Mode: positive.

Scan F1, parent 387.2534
strong (>30%): 311.2003 [C21H27O2+ (loss of C3H8O2)] 369.2422 [C24H33O3+ (loss of H2O)]
medium (5-30%): 97.0648 [C6H9O+] 155.0854 [C12H11+] 173.0960 [C12H13O+] 183.1167 [C14H15+] 197.1324 [C15H17+] 210.1400 351.2316 [C24H31O2+ (loss of 2 H2O)] 387.2524 [precursor]
Interpretation: Level 3: related to the [M+H-H2O]+ ion of Corticosterone, CC12CCC(=O)C=C1CCC1C2C(O)CC2(C)C(C(=O)CO)CCC12, with +C3H6O (+58.0419 Da). Ion formula C24H35O4+. The formula is firmer than the structure. RT 5.1 min.

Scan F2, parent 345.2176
strong (>30%): 284.2008 [C19H26NO+ (loss of CH3NO2)] 285.1961 [C18H25N2O+ (loss of C2H4O2)] 345.2172 [precursor]
medium (5-30%): 146.0600 [C9H8NO+] 147.0552 [C8H7N2O+] 161.0710 [C9H9N2O+] 205.0607 [C10H9N2O3+] 206.0685 [C10H10N2O3+•] 207.0765 [C10H11N2O3+] 219.0764 [C11H11N2O3+]
Interpretation: C20H29N2O3+; most likely C20H28N2O3 as [M+H]+. No structure assigned. (p = 0.86). RT 5.1 min.

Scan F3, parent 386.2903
strong (>30%): 95.0855 [C7H11+] 109.1012 [C8H13+] 386.2901 [precursor]
medium (5-30%): 60.0812 [C3H10N+] 81.0700 [C6H9+] 83.0857 [C6H11+] 85.0285 [C4H5O2+] 165.1637 [C12H21+] 183.1744 [C12H23O+] 369.2424
Interpretation: Composition C21H40NO5+; not identified further. (p = 1.00). RT 5.2 min.

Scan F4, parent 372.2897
strong (>30%): 107.0856 [C8H11+] 145.1011 [C11H13+] 147.1168 [C11H15+] 161.1325 [C12H17+] 309.2573 [C23H33+ (loss of CH5NO2)] 319.2418 [C24H31+ (loss of 2 H2O + NH3)] 327.2681 [C23H35O+ (loss of CH3NO)] 337.2526 [C24H33O+ (loss of H2O + NH3)] 355.2633 [C24H35O2+ (loss of NH3)]
medium (5-30%): 199.1481 [C15H19+]
Interpretation: Composition C24H38NO2+; not identified further. (p = 1.00). RT 5.3 min.

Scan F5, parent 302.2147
strong (>30%): 81.0700 [C6H9+] 95.0855 [C7H11+] 109.1012 [C8H13+] 165.1638 [C12H21+] 189.1637 [C14H21+] 207.1743 [C14H23O+ (loss of C2H9NOS)]
medium (5-30%): 83.0856 [C6H11+] 97.1012 [C7H13+] 123.1168 [C9H15+] 133.1011 [C10H13+]
Interpretation: Ion formula probably C16H32NO2S+. (p = 0.81). RT 5.3 min.

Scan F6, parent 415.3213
strong (>30%): 97.1012 [C7H13+] 107.0855 [C8H11+] 119.0855 [C9H11+] 125.0962 [C8H13O+] 133.1011 [C10H13+] 145.1011 [C11H13+] 147.1169 [C11H15+] 159.1168 [C12H15+] 303.2320 397.3100 [C27H41O2+ (loss of H2O)]
Interpretation: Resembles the [M+H-H2O]+ spectrum of cholestan-6-oxo-3,5-diol (LMST01010126) (CC(C)CCCC(C)C1CCC2C3CC(=O)C4(O)CC(O)CCC4(C)C3CCC12C, m/z 401.3414); the precursor differs by +O -H2. That gives C27H43O3+. The formula is firmer than the structure. RT 5.3 min.

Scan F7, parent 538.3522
strong (>30%): 120.0808 [C8H10N+] 166.0863 [C9H12NO2+] 319.2423 [C24H31+] 337.2526 [C24H33O+]
medium (5-30%): 199.1481 [C15H19+] 209.1326 [C16H17+] 213.1640 [C16H21+] 227.1433 [C16H19O+] 248.1281 [C14H18NO3+] 502.3316 [C33H44NO3+ (loss of 2 H2O)]
Interpretation: Composition C33H48NO5+; not identified further. (p = 1.00). RT 5.3 min.
Chance of each structure: Phe-CA, CC(CCC(=O)NC(Cc1ccccc1)C(=O)O)C1CCC2C3C(O)CC4CC(O)CCC4(C)C3CC(O)C12C as [M+H-H2O]+ (0.30) | 7-oxophenylalaninolithocholic acid, CC(CCC(=O)NC(Cc1ccccc1)C(=O)O)C1CCC2C3C(=O)CC4CC(O)CCC4(C)C3CCC12C as [M+H]+ (0.07) | CC(CCC(=O)NC(Cc1ccccc1)C(=O)O)C1CCC2=C3CCC4CC(O)CCC4(C)C3CC(O)C21C as [M+H]+ (in silico) (0.04) | none of these (0.59)

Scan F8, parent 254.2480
strong (>30%): 254.2479 [precursor]
medium (5-30%): 55.0547 [C4H7+] 56.0500 [C3H6N+] 67.0546 [C5H7+] 69.0702 [C5H9+] 81.0701 [C6H9+] 83.0856 [C6H11+] 95.0855 [C7H11+] 224.2374 [C15H30N+ (loss of CH2O)] 236.2373 [C16H30N+ (loss of H2O)]
Interpretation: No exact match. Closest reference: SPB 18:1;O2 ([M+H-H2O]+ 282.2791), shifted by -28.0313 (-C2H4). Ion formula C16H32NO+. Treat the relationship as a lead only. RT 5.3 min.

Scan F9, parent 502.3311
strong (>30%): 70.0655 [C4H8N+] 112.0869
medium (5-30%): 71.0687 113.0903 120.0808 [C8H10N+] 166.0863 [C9H12NO2+]
weak (<5%): 337.2527 [C24H33O+] 391.3035
Interpretation: Composition C33H44NO3+; not identified further. Another ion of the same compound would help confirm this. (p = 0.92). RT 5.3 min.

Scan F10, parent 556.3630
strong (>30%): 120.0808 [C8H10N+ phenylalanine immonium] 166.0862 [C9H12NO2+] 337.2525 [C24H33O+] 502.3325 [C33H44NO3+ (loss of 3 H2O)]
medium (5-30%): 95.0856 [C7H11+] 107.0855 [C8H11+] 209.1325 [C16H17+] 227.1440 248.1281 [C14H18NO3+] 319.2425 [C24H31+]
Interpretation: [M+H]+ of Phe-CA (C33H49NO6); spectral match. OC1CC2C(C(O)CC3CC(O)CCC32C)C2CCC(C(C)CCC(=O)NC(Cc3ccccc3)C(=O)O)C12C. RT 5.4 min.

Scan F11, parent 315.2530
strong (>30%): 67.0546 [C5H7+] 81.0701 [C6H9+] 95.0855 [C7H11+] 109.1012 [C8H13+] 121.1012 [C9H13+] 279.2327 [C18H31O2+ (loss of 2 H2O)]
medium (5-30%): 99.0805 [C6H11O+] 107.0855 [C8H11+] 123.1168 [C9H15+] 135.1167 [C10H15+]
Interpretation: C18H35O4+; most likely C18H34O4 as [M+H]+. No structure assigned. (p = 0.80). RT 5.4 min.
Chance of each structure for C18H34O4 [M+H]+: 18-hydroxy-(9,10)-epoxy-octadecanoate, O=C(O)CCCCCCCC1OC1CCCCCCCCO (0.10) | none of these (0.90)

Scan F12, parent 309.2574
strong (>30%): 145.1011 [C11H13+] 309.2575 [precursor]
medium (5-30%): 107.0855 [C8H11+] 147.1167 [C11H15+] 149.1325 [C11H17+] 161.1324 [C12H17+] 199.1479 [C15H19+] 201.1636 [C15H21+] 213.1637 [C16H21+ (loss of C7H12)] 215.1794 [C16H23+ (loss of C7H10)]
Interpretation: Formula only (level 4): ion C23H33+; adduct uncertain. RT 5.4 min.

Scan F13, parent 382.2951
strong (>30%): 69.0702 [C5H9+] 85.0285 [C4H5O2+] 382.2952 [precursor]
medium (5-30%): 60.0812 [C3H10N+] 81.0700 [C6H9+] 83.0856 [C6H11+] 97.1012 [C7H13+] 109.1012 [C8H13+] 123.1167 [C9H15+] 144.1019 [C7H14NO2+]
Interpretation: Level 3: CAR 15:2 | C22H39NO4 | [M+H]+. Double-bond position and branching are not determined. RT 5.5 min.

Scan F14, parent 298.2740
strong (>30%): 280.2633 [C18H34NO+ (loss of H2O)]
medium (5-30%): 56.0499 [C3H6N+] 67.0546 [C5H7+] 69.0702 [C5H9+] 81.0700 [C6H9+] 83.0857 [C6H11+] 95.0855 [C7H11+] 250.2534 [C17H32N+ (loss of CH4O2)] 262.2529 [C18H32N+ (loss of 2 H2O)] 280.2351
Interpretation: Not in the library, but it fragments like SPB 17:1;O2 offset by +12.0000 = +C. Formula C18H35NO2, [M+H]+. The formula is firmer than the structure. RT 5.6 min.

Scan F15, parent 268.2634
strong (>30%): 268.2635 [precursor]
medium (5-30%): 55.0547 [C4H7+] 56.0500 [C3H6N+] 67.0546 [C5H7+] 69.0702 [C5H9+] 81.0701 [C6H9+] 83.0857 [C6H11+] 95.0855 [C7H11+] 238.2530 [C16H32N+ (loss of CH2O)] 250.2529 [C17H32N+ (loss of H2O)]
Interpretation: Composition C17H34NO+; not identified further. (p = 1.00). RT 5.7 min.

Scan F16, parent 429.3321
strong (>30%): 429.3321 [precursor]
medium (5-30%): 57.0704 [C4H9+] 60.0812 [C3H10N+] 71.0858 [C5H11+] 81.0700 [C6H9+] 85.0285 [C4H5O2+] 85.1013 [C6H13+] 95.0855 [C7H11+] 144.1019 [C7H14NO2+] 160.0605 [C6H10NO4+]
Interpretation: C23H45N2O5+; most likely C23H44N2O5 as [M+H]+. No structure assigned. (p = 0.92). RT 5.7 min.
Chance of each structure for C23H44N2O5 [M+H]+: CCCCCCCCCCCCCC(=O)NCC(=O)OC(CC(=O)[O-])C[N+](C)(C)C (in silico) (0.22) | none of these (0.78)

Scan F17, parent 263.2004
strong (>30%): 81.0700 [C6H9+] 93.0699 [C7H9+] 95.0855 [C7H11+] 107.0854 [C8H11+] 109.1012 [C8H13+] 121.1011 [C9H13+] 135.1168 [C10H15+] 149.1325 [C11H17+] 263.2007 [precursor]
medium (5-30%): 133.1011 [C10H13+]
Interpretation: Level 3: related to the [M+H]+ ion of b-Caryophyllene oxide, C=C1CCC2OC2(C)CCC2C1CC2(C)C, with +C2H2O (+42.0106 Da). That gives C17H26O2 ([M+H]+). Reads as an acetyl group added. The scaffold is a hypothesis. RT 5.8 min.

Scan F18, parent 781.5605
strong (>30%): 337.2525 [C24H33O+] 355.2631 [C24H35O2+] 373.2737 [C24H37O3+]
medium (5-30%): 213.1635 [C16H21+] 319.2422 [C24H31+]
weak (<5%): 107.0856 159.1166 227.1786
Interpretation: Composition C48H77O8+; not identified further. Another ion of the same compound would help confirm this. (p = 0.91). RT 5.9 min.

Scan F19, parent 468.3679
strong (>30%): 397.3100 [C27H41O2+ (loss of H9NO3)] 415.3189
medium (5-30%): 95.0856 [C7H11+] 107.0854 [C8H11+] 109.1010 [C8H13+] 121.1010 [C9H13+] 145.1008 [C11H13+] 147.1163 [C11H15+] 159.1167 [C12H15+] 213.1638 [C16H21+]
Interpretation: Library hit: trihydroxycholestanoic acid; C27H46O5; [M+NH4]+; CC(CCCC(C)C1CCC2C3C(O)CC4CC(O)CCC4(C)C3CC(O)C12C)C(=O)O. RT 5.9 min.

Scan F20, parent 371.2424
strong (>30%): 57.0703 [C4H9+] 97.1011 [C7H13+] 125.0960 [C8H13O+] 127.1117 [C8H15O+] 189.1119 [C9H17O4+] 371.2410 [precursor]
medium (5-30%): 67.0545 [C5H7+] 83.0856 [C6H11+] 107.0855 [C8H11+] 109.1011 [C8H13+]
Interpretation: Ion formula probably C20H35O6+. (p = 0.88). RT 6.0 min.

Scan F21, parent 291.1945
strong (>30%): 81.0701 [C6H9+] 95.0855 [C7H11+] 107.0855 [C8H11+] 165.0909 291.1942 [precursor]
medium (5-30%): 67.0546 [C5H7+] 71.0859 [C5H11+] 93.0699 [C7H9+] 109.1010 [C8H13+] 121.1011 [C9H13+]
Interpretation: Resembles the [M+H]+ spectrum of FA 18:3;O (m/z 295.2268); the precursor differs by -H4. Ion C18H27O3+, neutral C18H26O3. Suggests four fewer hydrogens (two more double bonds or rings). The link is tentative. RT 6.0 min.

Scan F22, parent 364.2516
strong (>30%): 126.0219 [C2H8NO3S+]
medium (5-30%): 69.0702 [C5H9+] 81.0700 [C6H9+] 83.0856 [C6H11+] 95.0855 [C7H11+] 109.1011 [C8H13+]
weak (<5%): 57.0704 [C4H9+] 97.1012 [C7H13+] 108.0113 [C2H6NO2S+] 123.1168 [C9H15+]
Interpretation: [M+H]+, C18H37NO4S, CCCCCCCCCCCCCCCC(=O)NCCS(=O)(=O)O, Tau-C16:0 [level 2] Chain isomers are possible. RT 6.0 min.

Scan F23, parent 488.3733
strong (>30%): 86.0965 [C5H12N+] 93.0699 [C7H9+] 132.1019 [C6H14NO2+] 339.2679 [C24H35O+] 470.3629 [C30H48NO3+ (loss of H2O)]
medium (5-30%): 59.0496 [C3H7O+] 81.0700 [C6H9+] 107.0855 [C8H11+] 135.1165 [C10H15+] 321.2574
Interpretation: Composition C30H50NO4+; not identified further. Class: Steroids and steroid derivatives. (p = 1.00). RT 6.0 min.

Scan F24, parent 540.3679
strong (>30%): 120.0808 [C8H10N+] 166.0863 [C9H12NO2+]
medium (5-30%): 107.0855 [C8H11+] 119.0852 [C9H11+] 135.1169 [C10H15+] 211.1483 [C16H19+] 215.1792 [C16H23+] 321.2580 [C24H33+] 339.2684 [C24H35O+] 504.3470 [C33H46NO3+ (loss of 2 H2O)]
Interpretation: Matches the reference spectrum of Phe-DCA. Formula C33H49NO5, ion [M+H]+, structure CC(CCC(=O)NC(Cc1ccccc1)C(=O)O)C1CCC2C3CCC4CC(O)CCC4(C)C3CC(O)C12C. The spectrum does not separate it from Phenylalanine conjugated chenodeoxycholic acid (CC(CCC(=O)NC(Cc1ccccc1)C(=O)O)C1CCC2C3C(O)CC4CC(O)CCC4(C)C3CCC12C). RT 6.1 min.

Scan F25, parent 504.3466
strong (>30%): 120.0807 [C8H10N+] 166.0862 [C9H12NO2+] 339.2679 [C24H35O+]
medium (5-30%): 81.0700 [C6H9+] 107.0855 [C8H11+] 161.1321 [C12H17+] 211.1484 [C16H19+] 215.1794 [C16H23+] 321.2571 [C24H33+] 504.3478 [precursor]
Interpretation: Composition C33H46NO3+; not identified further. (p = 1.00) Co-elutes with F24, which gives this ion as a fragment: possibly formed in the source. RT 6.1 min.

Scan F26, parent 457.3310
strong (>30%): 95.0855 [C7H11+] 107.0855 [C8H11+] 109.1012 [C8H13+] 119.0856 [C9H11+] 149.0961 [C10H13O+] 411.3256 [C28H43O2+ (loss of CH2O2)] 457.3341 [precursor]
medium (5-30%): 121.1013 [C9H13+] 161.1323 [C12H17+] 439.3203 [C29H43O3+ (loss of H2O)]
Interpretation: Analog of Betulonic acid (C=C(C)C1CCC2(C(=O)O)CCC3(C)C(CCC4C5(C)CCC(=O)C(C)(C)C5CCC43C)C12); mass difference +1.9793, +O -CH2. Likely C29H44O4, observed as [M+H]+. The scaffold is a hypothesis. RT 6.2 min.

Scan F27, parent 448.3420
strong (>30%): 269.1900 395.2945 [C27H39O2+ (loss of 2 H2O + NH3)] 413.3034 [C27H41O3+ (loss of H2O + NH3)]
medium (5-30%): 95.0855 [C7H11+] 107.0856 [C8H11+] 109.1012 [C8H13+] 126.0218 253.1955 367.2995 [C26H39O+ (loss of CH7NO3)] 377.2843 [C27H37O+ (loss of H9NO3)]
Interpretation: C27H46NO4+; most likely C27H42O4 as [M+NH4]+. No structure assigned. (p = 0.94). RT 6.2 min.

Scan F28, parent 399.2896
strong (>30%): 381.2787 [C26H37O2+ (loss of H2O)]
medium (5-30%): 57.0340 [C3H5O+] 95.0855 [C7H11+] 109.1012 [C8H13+] 113.0960 [C7H13O+] 155.0854 [C12H11+] 173.0960 [C12H13O+] 183.1167 [C14H15+] 296.2947 323.2372 [C23H31O+ (loss of C3H8O2)]
Interpretation: Composition C26H39O3+; not identified further. (p = 0.99). RT 6.2 min.

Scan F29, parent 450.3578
strong (>30%): 136.9997 397.3100 [C27H41O2+ (loss of 2 H2O + NH3)] 415.3206 [C27H43O3+ (loss of H2O + NH3)]
medium (5-30%): 81.0700 [C6H9+] 95.0857 [C7H11+] 109.1012 [C8H13+] 155.0101 166.1227 [C10H16NO+] 314.2779 379.2992 [C27H39O+ (loss of H9NO3)]
Interpretation: Composition C27H48NO4+; not identified further. (p = 0.99). RT 6.4 min.

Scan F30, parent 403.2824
strong (>30%): 107.0854 [C8H11+] 145.1012 [C11H13+] 147.1169 [C11H15+] 161.1324 [C12H17+] 243.1383 [C16H19O2+] 335.2370 [C24H31O+ (loss of CH8O3)] 353.2477 [C24H33O2+ (loss of CH6O2)] 403.2845 [precursor]
medium (5-30%): 81.0701 [C6H9+] 95.0855 [C7H11+]
Interpretation: Composition C25H39O4+; not identified further. (p = 0.99). RT 6.4 min.
Chance of each structure: COC(=O)CCC(C)C1CCC2C3CCC4CC(O)CCC4(C)C3=CC(=O)C12C as [M+H]+ (0.23) | COC(=O)CCC(C)C1CCC2C3C(O)CC4CC(O)CCC4(C)C3CC(=O)C12C as [M+H-H2O]+ (0.06) | none of these (0.71)

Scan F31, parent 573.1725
strong (>30%): 573.1727 [precursor]
medium (5-30%): 71.0859 [C5H11+] 73.0287 [C3H5O2+] 80.0545 89.0598 [C4H9O2+] 121.0644 [C8H9O+] 133.0859 [C6H13O3+] 233.0784 [C11H14NaO4+]
weak (<5%): 57.0703 [C4H9+] 87.0440 [C4H7O2+]
Interpretation: C30H30NaO10+; most likely C30H30O10 as [M+Na]+. No structure assigned. Another ion of the same compound would help confirm this. (p = 0.92). RT 6.5 min.

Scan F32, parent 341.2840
strong (>30%): 323.2733 [C24H35+ (loss of H2O)] 341.2866 [precursor]
medium (5-30%): 81.0700 [C6H9+] 95.0855 [C7H11+] 109.1012 [C8H13+] 135.1168 [C10H15+] 149.1325 [C11H17+] 159.1169 [C12H15+] 213.1637 [C16H21+] 227.1794 [C17H23+]
Interpretation: C24H40O3, seen as [M+H-2H2O]+. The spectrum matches Lithocholic acid, CC(CCC(=O)O)C1CCC2C3CCC4CC(O)CCC4(C)C3CCC12C (MSI level 2). RT 6.8 min.

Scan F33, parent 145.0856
strong (>30%): 57.0704 [C4H9+ (loss of C3H4O3)] 71.0130 [C3H3O2+ (loss of C4H10O)] 89.0233 [C3H5O3+ (loss of C4H8)] 121.9661
medium (5-30%): 62.9294 103.9555 117.0698 122.0191
Interpretation: C7H13O3+; most likely C7H12O3 as [M+H]+. No structure assigned. (p = 0.99). RT 7.3 min.
Chance of each structure for C7H12O3 [M+H]+: butyl 3-oxopropanoate, CCCCOC(=O)CC=O (0.42) | none of these (0.58)

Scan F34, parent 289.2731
strong (>30%): 57.0703 [C4H9+] 71.0857 [C5H11+] 85.1012 [C6H13+] 89.0597 107.0702 [C4H11O3+]
medium (5-30%): 81.0700 [C6H9+] 90.9767 95.0854 [C7H11+] 135.1171 [C10H15+] 191.1787 [C14H23+ (loss of C3H14O3)]
Interpretation: C17H37O3+; most likely C17H36O3 as [M+H]+. No structure assigned. Class: Organooxygen compounds. (p = 0.96). RT 7.4 min.
Chance of each structure for C17H36O3 [M+H]+: 2-(2-tridecoxyethoxy)ethanol, CCCCCCCCCCCCCOCCOCCO (0.27) | none of these (0.73)

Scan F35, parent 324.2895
strong (>30%): 282.2789 [C18H36NO+ (loss of C2H2O)]
medium (5-30%): 86.0600 [C4H8NO+] 264.2690 [C18H34N+ (loss of C2H4O2)] 301.1443 319.1568 324.2899 [precursor]
weak (<5%): 95.0855 [C7H11+] 124.0757 [C7H10NO+] 254.2833
Interpretation: Composition C20H38NO2+; not identified further. (p = 1.00). RT 7.6 min.

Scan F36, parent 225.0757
strong (>30%): 71.0494 [C4H7O+] 125.0960 [C8H13O+ (loss of C3O4)] 151.0753 [C9H11O2+ (loss of C2H2O3)] 179.0702 [C10H11O3+ (loss of CH2O2)]
medium (5-30%): 97.0285 [C5H5O2+] 107.0492 [C7H7O+] 107.0854 [C8H11+] 161.0602 [C10H9O2+ (loss of CH2O2 + H2O)] 207.0648 [C11H11O4+ (loss of H2O)] 225.0753 [precursor]
Interpretation: Composition C11H13O5+; not identified further. (p = 1.00). RT 7.7 min.

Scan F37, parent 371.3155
strong (>30%): 97.0648 [C6H9O+]
medium (5-30%): 57.0704 [C4H9+] 67.0546 [C5H7+] 69.0701 [C5H9+] 71.0858 [C5H11+] 81.0701 [C6H9+] 95.0853 [C7H11+] 109.1011 [C8H13+] 115.0753 [C6H11O2+] 166.9975
Interpretation: C22H43O4+; most likely C22H42O4 as [M+H]+. No structure assigned. (p = 0.87). RT 7.7 min.

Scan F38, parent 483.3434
strong (>30%): 483.3445 [precursor]
medium (5-30%): 57.0703 [C4H9+] 71.0858 [C5H11+] 81.0699 [C6H9+] 89.0596 95.0853 [C7H11+] 121.0649 [C8H9O+] 133.0856 167.1066 [C10H15O2+] 209.1169 [C12H17O3+]
Interpretation: Composition C29H48NaO4+; not identified further. Another ion of the same compound would help confirm this. (p = 0.94). RT 7.8 min.

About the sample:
Source given for the study: environmental samples
Instrument: Q Exactive
Method: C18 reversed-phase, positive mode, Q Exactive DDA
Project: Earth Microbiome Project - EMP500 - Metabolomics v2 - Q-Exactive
